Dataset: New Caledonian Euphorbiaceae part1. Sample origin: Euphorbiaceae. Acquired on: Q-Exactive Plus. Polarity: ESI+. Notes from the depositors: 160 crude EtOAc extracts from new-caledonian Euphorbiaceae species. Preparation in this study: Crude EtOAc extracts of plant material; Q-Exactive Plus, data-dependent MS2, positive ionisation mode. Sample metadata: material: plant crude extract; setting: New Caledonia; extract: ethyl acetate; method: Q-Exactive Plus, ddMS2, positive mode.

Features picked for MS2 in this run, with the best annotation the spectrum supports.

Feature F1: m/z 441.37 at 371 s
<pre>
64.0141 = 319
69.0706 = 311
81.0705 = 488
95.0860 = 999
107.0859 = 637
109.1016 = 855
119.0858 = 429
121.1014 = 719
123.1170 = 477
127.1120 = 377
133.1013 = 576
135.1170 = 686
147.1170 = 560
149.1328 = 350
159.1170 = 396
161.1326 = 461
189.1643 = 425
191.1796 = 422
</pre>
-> Level 2: 22-Hydoxy-2-hopen-1-one | C30H48O2 | [M+H]+ | C1CC(C(C)(C)O)C2CCC3(C)C(CCC4C5(C)C(=O)C=CC(C)(C)C5CCC43C)C12C Alternative with the same formula: Soyaspongenol C (CC1(C)C=CC2(C)CCC3(C)C(=CCC4C5(C)CCC(O)C(C)(CO)C5CCC43C)C2C1).
Peak formulas, by exact mass: 191.1796: C14H23+; 119.0858: C9H11+; 109.1016: C8H13+; 107.0859: C8H11+; 95.0860: C7H11+; 81.0705: C6H9+; 69.0706: C5H9+

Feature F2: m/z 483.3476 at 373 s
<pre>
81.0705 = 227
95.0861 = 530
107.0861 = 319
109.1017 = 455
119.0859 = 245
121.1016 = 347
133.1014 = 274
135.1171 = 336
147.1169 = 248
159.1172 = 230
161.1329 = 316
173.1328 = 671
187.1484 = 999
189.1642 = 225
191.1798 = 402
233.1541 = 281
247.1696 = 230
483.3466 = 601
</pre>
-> C31H46O4, [M+H]+: CC12CCC(=O)C(C)(C)C1CCC1(C)C2C(=O)C=C2C3CC(C)(C(=O)OC)CCC3(C)CCC21C or an isomer (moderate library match). Could also be COC(=O)C1(C)CCC2(C)CCC3(C)C(=C2C1)CC(=O)C1C2(C)CCC(=O)C(C)(C)C2CCC13C. Compound class: Prenol lipids.
Peak formulas, by exact mass: 483.3466: C31H47O4+ (precursor); 233.1541: C15H21O2+; 119.0859: C9H11+; 109.1017: C8H13+; 107.0861: C8H11+; 95.0861: C7H11+; 81.0705: C6H9+

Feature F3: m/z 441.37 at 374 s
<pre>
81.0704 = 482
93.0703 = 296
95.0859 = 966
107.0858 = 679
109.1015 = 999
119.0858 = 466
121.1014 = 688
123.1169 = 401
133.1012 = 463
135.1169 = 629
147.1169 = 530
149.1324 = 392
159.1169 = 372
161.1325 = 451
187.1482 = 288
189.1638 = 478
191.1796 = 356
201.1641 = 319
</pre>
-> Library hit: 22-Hydoxy-2-hopen-1-one; C30H48O2; [M+H]+; CC(C)(O)C1CCC2(C)C1CCC1(C)C2CCC2C3(C)C(=O)C=CC(C)(C)C3CCC21C. Isomers are not excluded.
Peak formulas, by exact mass: 201.1641: C15H21+; 191.1796: C14H23+; 119.0858: C9H11+; 109.1015: C8H13+; 107.0858: C8H11+; 95.0859: C7H11+; 93.0703: C7H9+; 81.0704: C6H9+

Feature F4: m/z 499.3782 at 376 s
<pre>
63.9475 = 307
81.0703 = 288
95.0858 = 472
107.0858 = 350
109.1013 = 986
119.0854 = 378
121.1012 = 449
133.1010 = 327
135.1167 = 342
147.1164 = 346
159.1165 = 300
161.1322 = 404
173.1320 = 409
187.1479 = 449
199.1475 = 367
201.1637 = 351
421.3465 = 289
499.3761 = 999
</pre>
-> [M+H]+ of C32H50O4. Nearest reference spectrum 2a-Acetoxy-3,22-stictandione, CC(=O)OC1CC2(C)C(CCC3(C)C2CCC2C4(C)CCC(C)(C)C(=O)C4CCC23C)C(C)(C)C1=O; the fit is partial, so an isomer is as likely.
Peak formulas, by exact mass: 499.3761: C32H51O4+ (precursor); 421.3465: C30H45O+ (loss of C2H6O3); 201.1637: C15H21+; 199.1475: C15H19+; 119.0854: C9H11+; 109.1013: C8H13+; 107.0858: C8H11+; 95.0858: C7H11+; 81.0703: C6H9+

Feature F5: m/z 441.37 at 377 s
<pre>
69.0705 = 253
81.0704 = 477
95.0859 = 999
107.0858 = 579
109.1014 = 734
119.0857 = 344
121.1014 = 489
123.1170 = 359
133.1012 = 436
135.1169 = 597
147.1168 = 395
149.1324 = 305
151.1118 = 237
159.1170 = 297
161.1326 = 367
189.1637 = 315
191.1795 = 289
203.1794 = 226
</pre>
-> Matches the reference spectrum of 22-Hydoxy-2-hopen-1-one. Formula C30H48O2, ion [M+H]+, structure CC(C)(O)C1CCC2(C)C1CCC1(C)C2CCC2C3(C)C(=O)C=CC(C)(C)C3CCC21C.
Peak formulas, by exact mass: 203.1794: C15H23+; 191.1795: C14H23+; 151.1118: C10H15O+; 119.0857: C9H11+; 109.1014: C8H13+; 107.0858: C8H11+; 95.0859: C7H11+; 81.0704: C6H9+; 69.0705: C5H9+

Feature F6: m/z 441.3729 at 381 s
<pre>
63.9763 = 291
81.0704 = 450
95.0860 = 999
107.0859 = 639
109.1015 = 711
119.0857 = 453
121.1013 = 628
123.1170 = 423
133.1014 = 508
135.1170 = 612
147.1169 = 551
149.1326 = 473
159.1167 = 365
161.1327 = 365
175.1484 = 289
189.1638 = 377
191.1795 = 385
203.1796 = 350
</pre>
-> [M+H]+, C30H48O2, CC(C)(O)C1CCC2(C)C1CCC1(C)C2CCC2C3(C)C(=O)C=CC(C)(C)C3CCC21C, 22-Hydoxy-2-hopen-1-one [level 2] Alternative with the same formula: Soyaspongenol C (CC1(C)C=CC2(C)CCC3(C)C(=CCC4C5(C)CCC(O)C(C)(CO)C5CCC43C)C2C1).
Peak formulas, by exact mass: 203.1796: C15H23+; 191.1795: C14H23+; 119.0857: C9H11+; 109.1015: C8H13+; 107.0859: C8H11+; 95.0860: C7H11+; 81.0704: C6H9+

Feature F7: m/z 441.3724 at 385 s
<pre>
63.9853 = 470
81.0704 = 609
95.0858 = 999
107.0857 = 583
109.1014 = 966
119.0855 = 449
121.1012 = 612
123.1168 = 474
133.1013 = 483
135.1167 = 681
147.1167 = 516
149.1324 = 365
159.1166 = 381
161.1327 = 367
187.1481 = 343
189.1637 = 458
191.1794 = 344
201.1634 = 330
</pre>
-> C30H48O2, [M+H]+: 22-Hydoxy-2-hopen-1-one or an isomer (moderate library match). CC(C)(O)C1CCC2(C)C1CCC1(C)C2CCC2C3(C)C(=O)C=CC(C)(C)C3CCC21C Could also be Soyaspongenol C (CC1(C)C=CC2(C)CCC3(C)C(=CCC4C5(C)CCC(O)C(C)(CO)C5CCC43C)C2C1).
Peak formulas, by exact mass: 201.1634: C15H21+; 191.1794: C14H23+; 119.0855: C9H11+; 109.1014: C8H13+; 107.0857: C8H11+; 95.0858: C7H11+; 81.0704: C6H9+

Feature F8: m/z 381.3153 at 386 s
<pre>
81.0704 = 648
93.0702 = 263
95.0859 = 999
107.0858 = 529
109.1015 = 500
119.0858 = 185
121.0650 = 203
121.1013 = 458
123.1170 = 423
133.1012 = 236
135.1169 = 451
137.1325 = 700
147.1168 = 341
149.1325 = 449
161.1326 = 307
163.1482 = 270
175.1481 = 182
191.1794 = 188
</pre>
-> No annotation.

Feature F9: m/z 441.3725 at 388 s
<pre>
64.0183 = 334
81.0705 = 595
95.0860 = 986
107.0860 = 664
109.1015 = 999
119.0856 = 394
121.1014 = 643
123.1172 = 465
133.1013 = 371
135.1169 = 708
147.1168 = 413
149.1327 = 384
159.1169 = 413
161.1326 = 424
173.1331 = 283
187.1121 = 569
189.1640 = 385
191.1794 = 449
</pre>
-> Level 3: C30H48O2 | [M+H]+ | 22-Hydoxy-2-hopen-1-one or isomer | C1CC2C3(C)CCC(C(C)(C)O)C3CCC2(C)C2(C)CCC3C(C)(C)C=CC(=O)C3(C)C12.
Peak formulas, by exact mass: 191.1794: C14H23+; 119.0856: C9H11+; 109.1015: C8H13+; 107.0860: C8H11+; 95.0860: C7H11+; 81.0705: C6H9+

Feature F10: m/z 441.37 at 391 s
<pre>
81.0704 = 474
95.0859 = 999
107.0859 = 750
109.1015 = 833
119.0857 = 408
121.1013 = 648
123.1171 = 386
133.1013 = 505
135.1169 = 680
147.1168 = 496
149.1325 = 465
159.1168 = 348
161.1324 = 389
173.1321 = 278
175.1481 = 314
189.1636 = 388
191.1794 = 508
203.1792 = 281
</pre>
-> Level 2: 22-Hydoxy-2-hopen-1-one | C30H48O2 | [M+H]+ | CC(C)(O)C1CCC2(C)C1CCC1(C)C2CCC2C3(C)C(=O)C=CC(C)(C)C3CCC21C.
Peak formulas, by exact mass: 203.1792: C15H23+; 191.1794: C14H23+; 119.0857: C9H11+; 109.1015: C8H13+; 107.0859: C8H11+; 95.0859: C7H11+; 81.0704: C6H9+

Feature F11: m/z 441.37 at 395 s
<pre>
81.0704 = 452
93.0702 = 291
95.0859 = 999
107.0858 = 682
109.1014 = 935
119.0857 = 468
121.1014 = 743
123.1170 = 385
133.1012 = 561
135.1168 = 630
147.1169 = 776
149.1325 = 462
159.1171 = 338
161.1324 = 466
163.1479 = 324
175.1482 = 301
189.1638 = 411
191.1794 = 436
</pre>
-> Putatively 22-Hydoxy-2-hopen-1-one (C30H48O2, [M+H]+): CC(C)(O)C1CCC2(C)C1CCC1(C)C2CCC2C3(C)C(=O)C=CC(C)(C)C3CCC21C.
Peak formulas, by exact mass: 191.1794: C14H23+; 163.1479: C12H19+; 119.0857: C9H11+; 109.1014: C8H13+; 107.0858: C8H11+; 95.0859: C7H11+; 93.0702: C7H9+; 81.0704: C6H9+

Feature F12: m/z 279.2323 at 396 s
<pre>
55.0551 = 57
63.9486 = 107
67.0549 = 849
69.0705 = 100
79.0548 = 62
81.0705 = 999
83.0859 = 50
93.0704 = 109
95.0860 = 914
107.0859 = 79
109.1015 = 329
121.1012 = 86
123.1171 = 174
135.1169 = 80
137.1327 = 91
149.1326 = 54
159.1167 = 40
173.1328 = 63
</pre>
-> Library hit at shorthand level: FA 18:3 | C18H30O2 | [M+H]+. Class: fatty acid.
Peak formulas, by exact mass: 137.1327: C10H17+; 109.1015: C8H13+; 107.0859: C8H11+; 95.0860: C7H11+; 93.0704: C7H9+; 83.0859: C6H11+; 81.0705: C6H9+; 79.0548: C6H7+; 69.0705: C5H9+; 67.0549: C5H7+; 55.0551: C4H7+

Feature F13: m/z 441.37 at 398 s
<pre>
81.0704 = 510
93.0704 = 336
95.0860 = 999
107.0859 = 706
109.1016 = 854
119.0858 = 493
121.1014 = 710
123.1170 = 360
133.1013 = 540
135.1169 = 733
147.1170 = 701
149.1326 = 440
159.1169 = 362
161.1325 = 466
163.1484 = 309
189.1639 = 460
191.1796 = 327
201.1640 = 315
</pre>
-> Putatively 22-Hydoxy-2-hopen-1-one (C30H48O2, [M+H]+): CC(C)(O)C1CCC2(C)C1CCC1(C)C2CCC2C3(C)C(=O)C=CC(C)(C)C3CCC21C Ambiguous: Soyaspongenol C (CC1(C)C=CC2(C)CCC3(C)C(=CCC4C5(C)CCC(O)C(C)(CO)C5CCC43C)C2C1) fits too.
Peak formulas, by exact mass: 201.1640: C15H21+; 191.1796: C14H23+; 163.1484: C12H19+; 119.0858: C9H11+; 109.1016: C8H13+; 107.0859: C8H11+; 95.0860: C7H11+; 93.0704: C7H9+; 81.0704: C6H9+

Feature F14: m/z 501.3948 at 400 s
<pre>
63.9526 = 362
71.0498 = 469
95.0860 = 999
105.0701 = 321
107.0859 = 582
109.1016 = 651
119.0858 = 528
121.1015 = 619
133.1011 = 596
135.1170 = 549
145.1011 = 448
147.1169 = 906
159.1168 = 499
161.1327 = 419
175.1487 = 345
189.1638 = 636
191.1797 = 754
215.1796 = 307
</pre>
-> C32H52O4, [M+H]+: CC(=O)OC(C)(C)C1CCC(C)(C2CCC3(C)C2CCC2C4(C)CCC(=O)C(C)(C)C4CCC23C)O1 or an isomer (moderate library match). Belongs to Steroids and steroid derivatives.
Peak formulas, by exact mass: 215.1796: C16H23+; 119.0858: C9H11+; 109.1016: C8H13+; 107.0859: C8H11+; 105.0701: C8H9+; 95.0860: C7H11+; 71.0498: C4H7O+

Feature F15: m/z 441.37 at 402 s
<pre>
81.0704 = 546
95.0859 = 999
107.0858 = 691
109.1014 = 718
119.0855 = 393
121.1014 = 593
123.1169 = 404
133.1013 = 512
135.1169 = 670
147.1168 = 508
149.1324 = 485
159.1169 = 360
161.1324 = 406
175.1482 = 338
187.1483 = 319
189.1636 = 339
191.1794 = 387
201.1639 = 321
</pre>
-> Putatively 22-Hydoxy-2-hopen-1-one (C30H48O2, [M+H]+): CC(C)(O)C1CCC2(C)C1CCC1(C)C2CCC2C3(C)C(=O)C=CC(C)(C)C3CCC21C Alternative with the same formula: Soyaspongenol C (CC1(C)C=CC2(C)CCC3(C)C(=CCC4C5(C)CCC(O)C(C)(CO)C5CCC43C)C2C1).
Peak formulas, by exact mass: 201.1639: C15H21+; 191.1794: C14H23+; 119.0855: C9H11+; 109.1014: C8H13+; 107.0858: C8H11+; 95.0859: C7H11+; 81.0704: C6H9+

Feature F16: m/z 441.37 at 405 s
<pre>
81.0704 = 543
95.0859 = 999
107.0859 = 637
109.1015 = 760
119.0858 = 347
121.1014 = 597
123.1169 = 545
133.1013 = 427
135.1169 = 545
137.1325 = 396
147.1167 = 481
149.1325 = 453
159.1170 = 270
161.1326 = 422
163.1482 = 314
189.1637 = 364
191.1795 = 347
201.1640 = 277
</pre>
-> Level 2: 22-Hydoxy-2-hopen-1-one | C30H48O2 | [M+H]+ | CC(C)(O)C1CCC2(C)C1CCC1(C)C2CCC2C3(C)C(=O)C=CC(C)(C)C3CCC21C Regioisomers cannot be ruled out by MS2.
Peak formulas, by exact mass: 201.1640: C15H21+; 191.1795: C14H23+; 163.1482: C12H19+; 137.1325: C10H17+; 119.0858: C9H11+; 109.1015: C8H13+; 107.0859: C8H11+; 95.0859: C7H11+; 81.0704: C6H9+

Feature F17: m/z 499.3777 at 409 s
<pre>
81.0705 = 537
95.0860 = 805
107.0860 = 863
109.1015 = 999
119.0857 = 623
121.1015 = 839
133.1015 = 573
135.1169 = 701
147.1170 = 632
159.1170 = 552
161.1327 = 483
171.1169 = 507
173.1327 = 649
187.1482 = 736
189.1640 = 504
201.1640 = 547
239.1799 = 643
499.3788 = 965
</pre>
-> Tentative: 2a-Acetoxy-3,22-stictandione (C32H50O4, [M+H]+), CC(=O)OC1CC2(C)C(CCC3(C)C2CCC2C4(C)CCC(C)(C)C(=O)C4CCC23C)C(C)(C)C1=O, or a close isomer.
Peak formulas, by exact mass: 499.3788: C32H51O4+ (precursor); 201.1640: C15H21+; 119.0857: C9H11+; 109.1015: C8H13+; 107.0860: C8H11+; 95.0860: C7H11+; 81.0705: C6H9+

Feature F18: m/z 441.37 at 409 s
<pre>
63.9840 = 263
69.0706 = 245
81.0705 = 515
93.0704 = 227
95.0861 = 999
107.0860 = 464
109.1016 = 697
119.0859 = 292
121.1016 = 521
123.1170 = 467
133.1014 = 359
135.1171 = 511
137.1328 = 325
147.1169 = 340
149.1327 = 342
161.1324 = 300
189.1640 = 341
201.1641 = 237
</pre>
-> Level 3: C30H48O2 | [M+H]+ | 22-Hydoxy-2-hopen-1-one or isomer | CC(C)(O)C1CCC2(C)C1CCC1(C)C2CCC2C3(C)C(=O)C=CC(C)(C)C3CCC21C.
Peak formulas, by exact mass: 201.1641: C15H21+; 137.1328: C10H17+; 119.0859: C9H11+; 109.1016: C8H13+; 107.0860: C8H11+; 95.0861: C7H11+; 93.0704: C7H9+; 81.0705: C6H9+; 69.0706: C5H9+

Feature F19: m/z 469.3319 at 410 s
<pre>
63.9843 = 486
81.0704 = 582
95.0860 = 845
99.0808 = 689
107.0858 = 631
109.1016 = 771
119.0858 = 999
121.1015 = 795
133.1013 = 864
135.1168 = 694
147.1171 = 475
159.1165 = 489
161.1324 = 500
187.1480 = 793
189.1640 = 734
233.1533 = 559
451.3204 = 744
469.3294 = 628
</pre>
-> C30H44O4, [M+H]+: CC1(C(=O)O)CCC2(C)CCC3(C)C(=C2C1)CC(=O)C1C2(C)CCC(=O)C(C)(C)C2CCC13C or an isomer (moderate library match).
Peak formulas, by exact mass: 469.3294: C30H45O4+ (precursor); 451.3204: C30H43O3+ (loss of H2O); 119.0858: C9H11+; 109.1016: C8H13+; 107.0858: C8H11+; 95.0860: C7H11+; 81.0704: C6H9+

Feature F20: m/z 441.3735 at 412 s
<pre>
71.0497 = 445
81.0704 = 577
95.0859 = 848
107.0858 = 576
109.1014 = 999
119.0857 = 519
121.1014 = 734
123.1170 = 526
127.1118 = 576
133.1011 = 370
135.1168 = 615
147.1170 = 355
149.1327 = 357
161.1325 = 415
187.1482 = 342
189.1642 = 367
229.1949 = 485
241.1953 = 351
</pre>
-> Level 3: C30H48O2 | [M+H]+ | 22-Hydoxy-2-hopen-1-one or isomer | CC(C)(O)C1CCC2(C)C1CCC1(C)C2CCC2C3(C)C(=O)C=CC(C)(C)C3CCC21C The spectrum does not separate it from Soyaspongenol C (CC1(C)C=CC2(C)CCC3(C)C(=CCC4C5(C)CCC(O)C(C)(CO)C5CCC43C)C2C1).
Peak formulas, by exact mass: 119.0857: C9H11+; 109.1014: C8H13+; 107.0858: C8H11+; 95.0859: C7H11+; 81.0704: C6H9+

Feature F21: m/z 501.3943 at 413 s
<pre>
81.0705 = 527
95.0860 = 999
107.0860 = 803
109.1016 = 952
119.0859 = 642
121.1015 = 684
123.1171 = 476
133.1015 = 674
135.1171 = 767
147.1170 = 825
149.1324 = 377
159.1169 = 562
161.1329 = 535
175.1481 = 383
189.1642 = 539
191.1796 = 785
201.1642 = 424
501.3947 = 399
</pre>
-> C32H52O4, [M+H]+: CC(=O)OC(C)(C)C1CCC(C)(C2CCC3(C)C2CCC2C4(C)CCC(=O)C(C)(C)C4CCC23C)O1 or an isomer (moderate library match). Compound class: Lipids and lipid-like molecules / Steroids and steroid derivatives.
Peak formulas, by exact mass: 501.3947: C32H53O4+ (precursor); 201.1642: C15H21+; 119.0859: C9H11+; 109.1016: C8H13+; 107.0860: C8H11+; 95.0860: C7H11+; 81.0705: C6H9+

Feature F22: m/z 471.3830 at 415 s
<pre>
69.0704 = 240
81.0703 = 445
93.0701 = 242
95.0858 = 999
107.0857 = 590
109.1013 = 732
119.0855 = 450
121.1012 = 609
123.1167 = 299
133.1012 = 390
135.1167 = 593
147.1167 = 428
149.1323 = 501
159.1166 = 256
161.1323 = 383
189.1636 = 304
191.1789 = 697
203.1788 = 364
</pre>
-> Unknown.

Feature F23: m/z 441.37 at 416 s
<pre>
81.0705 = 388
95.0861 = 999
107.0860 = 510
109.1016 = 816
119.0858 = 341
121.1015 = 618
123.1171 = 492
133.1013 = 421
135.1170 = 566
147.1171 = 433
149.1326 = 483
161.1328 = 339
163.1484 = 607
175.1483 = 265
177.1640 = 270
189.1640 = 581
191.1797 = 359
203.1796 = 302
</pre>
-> Level 2: 22-Hydoxy-2-hopen-1-one | C30H48O2 | [M+H]+ | CC(C)(O)C1CCC2(C)C1CCC1(C)C2CCC2C3(C)C(=O)C=CC(C)(C)C3CCC21C A positional isomer or stereoisomer could give the same spectrum.
Peak formulas, by exact mass: 203.1796: C15H23+; 191.1797: C14H23+; 177.1640: C13H21+; 163.1484: C12H19+; 119.0858: C9H11+; 109.1016: C8H13+; 107.0860: C8H11+; 95.0861: C7H11+; 81.0705: C6H9+

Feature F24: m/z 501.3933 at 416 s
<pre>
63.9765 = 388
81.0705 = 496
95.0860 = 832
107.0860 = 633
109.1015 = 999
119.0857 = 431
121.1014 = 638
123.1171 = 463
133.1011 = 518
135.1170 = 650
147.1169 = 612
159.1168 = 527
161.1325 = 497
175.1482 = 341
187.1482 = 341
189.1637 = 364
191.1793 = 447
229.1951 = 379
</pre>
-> C32H52O4, [M+H]+: C1(=O)CCC2(C)C(CCC3(C)C2CCC2C(C4(C)CCC(C(C)(C)OC(C)=O)O4)CCC23C)C1(C)C or an isomer (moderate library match). Class: Steroids and steroid derivatives.
Peak formulas, by exact mass: 119.0857: C9H11+; 109.1015: C8H13+; 107.0860: C8H11+; 95.0860: C7H11+; 81.0705: C6H9+

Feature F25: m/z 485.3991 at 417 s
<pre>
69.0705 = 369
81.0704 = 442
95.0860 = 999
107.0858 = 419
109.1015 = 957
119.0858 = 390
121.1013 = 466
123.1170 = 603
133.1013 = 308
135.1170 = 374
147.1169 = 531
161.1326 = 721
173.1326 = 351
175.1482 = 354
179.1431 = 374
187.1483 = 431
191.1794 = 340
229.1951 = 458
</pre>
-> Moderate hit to 4,5,9,9,13,20,20-heptamethyl-24-oxahexacyclo[17.3.2.0<1,18>.0<4,17>.0<5,14>.0< 8,13>]tetracos-10-yl acetate, C1CC23CCC(C)(C)C(OC2)C3C2CCC3C4(C)CCC(OC(C)=O)C(C)(C)C4CCC3(C)C12C; C32H52O3 as [M+H]+. The formula is firmer than the structure. Class: Prenol lipids.
Peak formulas, by exact mass: 191.1794: C14H23+; 119.0858: C9H11+; 109.1015: C8H13+; 107.0858: C8H11+; 95.0860: C7H11+; 81.0704: C6H9+; 69.0705: C5H9+

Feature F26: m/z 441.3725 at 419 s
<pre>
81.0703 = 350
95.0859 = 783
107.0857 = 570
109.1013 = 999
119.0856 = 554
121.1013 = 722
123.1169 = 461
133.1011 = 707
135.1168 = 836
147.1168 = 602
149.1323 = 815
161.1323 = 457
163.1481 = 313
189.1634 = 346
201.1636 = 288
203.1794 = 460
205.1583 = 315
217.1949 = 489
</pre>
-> Neutral formula C30H48O2 ([M+H]+); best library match 22-Hydoxy-2-hopen-1-one, SMILES CC(C)(O)C1CCC2(C)C1CCC1(C)C2CCC2C3(C)C(=O)C=CC(C)(C)C3CCC21C. Stereochemistry is not determined.
Peak formulas, by exact mass: 217.1949: C16H25+; 203.1794: C15H23+; 201.1636: C15H21+; 163.1481: C12H19+; 119.0856: C9H11+; 109.1013: C8H13+; 107.0857: C8H11+; 95.0859: C7H11+; 81.0703: C6H9+

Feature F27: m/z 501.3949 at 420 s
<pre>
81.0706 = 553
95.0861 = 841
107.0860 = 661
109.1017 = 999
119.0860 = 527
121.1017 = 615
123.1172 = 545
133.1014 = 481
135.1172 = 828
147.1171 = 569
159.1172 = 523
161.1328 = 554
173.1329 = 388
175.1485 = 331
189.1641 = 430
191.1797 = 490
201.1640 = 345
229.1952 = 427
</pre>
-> [M+H]+ of C32H52O4; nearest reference CC(=O)OC(C)(C)C1CCC(C)(C2CCC3(C)C2CCC2C4(C)CCC(=O)C(C)(C)C4CCC23C)O1, or a close isomer. Class: Lipids and lipid-like molecules > Steroids and steroid derivatives.
Peak formulas, by exact mass: 201.1640: C15H21+; 119.0860: C9H11+; 109.1017: C8H13+; 107.0860: C8H11+; 95.0861: C7H11+; 81.0706: C6H9+

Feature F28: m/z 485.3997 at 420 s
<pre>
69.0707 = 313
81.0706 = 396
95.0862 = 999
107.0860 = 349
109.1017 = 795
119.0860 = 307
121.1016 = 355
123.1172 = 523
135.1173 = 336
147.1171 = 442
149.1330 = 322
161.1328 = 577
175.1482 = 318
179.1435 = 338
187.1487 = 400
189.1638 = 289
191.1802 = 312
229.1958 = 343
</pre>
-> Level 3: C32H52O3 | [M+H]+ | 4,5,9,9,13,20,20-heptamethyl-24-oxahexacyclo[17.3.2.0<1,18>.0<4,17>.0<5,14>.0< 8,13>]tetracos-10-yl acetate or isomer | CC(=O)OC1CCC2(C)C(CCC3(C)C2CCC2C4C5OCC4(CCC5(C)C)CCC23C)C1(C)C. Belongs to Lipids and lipid-like molecules / Prenol lipids.
Peak formulas, by exact mass: 191.1802: C14H23+; 119.0860: C9H11+; 109.1017: C8H13+; 107.0860: C8H11+; 95.0862: C7H11+; 81.0706: C6H9+; 69.0707: C5H9+

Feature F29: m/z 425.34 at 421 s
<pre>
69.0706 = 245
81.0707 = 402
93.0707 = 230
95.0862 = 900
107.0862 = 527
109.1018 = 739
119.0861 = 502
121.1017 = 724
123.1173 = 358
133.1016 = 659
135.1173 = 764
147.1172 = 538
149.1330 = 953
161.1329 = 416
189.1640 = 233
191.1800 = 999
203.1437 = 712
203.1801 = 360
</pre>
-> Unassigned.
